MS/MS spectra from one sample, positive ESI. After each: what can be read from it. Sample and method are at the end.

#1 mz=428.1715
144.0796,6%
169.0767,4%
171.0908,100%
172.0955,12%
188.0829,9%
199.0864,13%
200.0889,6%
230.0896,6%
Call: C24H22N5O3+; most likely C24H21N5O3 as [M+H]+. No structure assigned. Confidence 0.94. Eluted at 149 s.
Annotated peaks: 230.0896: C12H12N3O2+ | 199.0864: C12H11N2O+ | 171.0908: C11H11N2+ | 169.0767: C11H9N2+ | 144.0796: C10H10N+

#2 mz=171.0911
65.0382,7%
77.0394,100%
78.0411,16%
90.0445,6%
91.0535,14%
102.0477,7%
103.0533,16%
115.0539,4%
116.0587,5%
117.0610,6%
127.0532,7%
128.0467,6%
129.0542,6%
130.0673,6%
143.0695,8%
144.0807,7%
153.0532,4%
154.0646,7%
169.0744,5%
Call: Tentative composition C11H11N2+. Confidence 0.81. Eluted at 158 s.
Annotated peaks: 154.0646: C11H8N+ loss of NH3 | 144.0807: C10H10N+ loss of HCN | 127.0532: C10H7+ loss of CH4N2 | 115.0539: C9H7+ loss of C2H4N2 | 103.0533: C8H7+ loss of C3H4N2 | 91.0535: C7H7+ loss of C4H4N2 | 77.0394: C6H5+ loss of C5H6N2 | 65.0382: C5H5+

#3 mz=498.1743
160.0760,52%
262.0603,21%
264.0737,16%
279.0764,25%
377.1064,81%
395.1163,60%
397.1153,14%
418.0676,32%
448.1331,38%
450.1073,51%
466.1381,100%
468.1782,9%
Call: No annotation. Eluted at 158 s.

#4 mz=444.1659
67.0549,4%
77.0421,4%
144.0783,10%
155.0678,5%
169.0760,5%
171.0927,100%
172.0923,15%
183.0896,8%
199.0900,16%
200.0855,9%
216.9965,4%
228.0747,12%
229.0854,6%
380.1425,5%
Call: Formula C24H21N5O4, ion [M+H]+. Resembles BRD-K35234321-001-01-9 (CC1C(=O)N2c3ccccc3C3(O)CC4C(=O)NC(C)(c5nc6ccccc6c(=O)n54)N1C23) but not peak for peak; possibly an isomer. Eluted at 159 s.
Annotated peaks: 229.0854: C14H13O3+ | 228.0747: C12H10N3O2+ | 183.0896: C12H11N2+ | 171.0927: C11H11N2+ | 169.0760: C11H9N2+

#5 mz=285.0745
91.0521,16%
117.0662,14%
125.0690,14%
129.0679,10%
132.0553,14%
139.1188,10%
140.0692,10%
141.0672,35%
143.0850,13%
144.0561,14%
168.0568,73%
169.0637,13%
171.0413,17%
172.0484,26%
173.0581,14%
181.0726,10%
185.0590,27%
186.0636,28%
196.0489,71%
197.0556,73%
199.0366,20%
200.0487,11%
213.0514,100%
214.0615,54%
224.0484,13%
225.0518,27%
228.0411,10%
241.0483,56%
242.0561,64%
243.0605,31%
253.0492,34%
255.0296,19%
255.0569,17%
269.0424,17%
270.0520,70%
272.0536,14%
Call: C16H13O5+; most likely C16H12O5 as [M+H]+. No structure assigned. Confidence 0.90. Eluted at 174 s.
Annotated peaks: 269.0424: C15H9O5+ loss of CH4 | 253.0492: C15H9O4+ loss of CH4O | 241.0483: C14H9O4+ loss of C2H4O | 225.0518: C14H9O3+ loss of C2H4O2 | 213.0514: C13H9O3+ loss of C3H4O2 | 199.0366: C12H7O3+ loss of C4H6O2 | 185.0590: C12H9O2+ | 173.0581: C11H9O2+ | 169.0637: C12H9O+ | 129.0679: C10H9+ | 91.0521: C7H7+
Possible structures for C16H12O5 [M+H]+ (probability): 7% Obtusifolin, COc1c(O)c(C)cc2c1C(=O)c1c(O)cccc1C2=O | 6% Rubianthraquinone, COc1c(C)c(O)cc2c1C(=O)c1ccc(O)cc1C2=O | 87% not listed

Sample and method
The study covers: Scopulariopsis sp, Beauveria sp.
Mass spectrometer: 6545 Quadrupole Time-of-Flight
This injection: strain: CMB-F036; extract: ethyl acetate; material: fungal culture extract
Dataset: FISH LIBRARY Lipodepsipeptides
MassIVE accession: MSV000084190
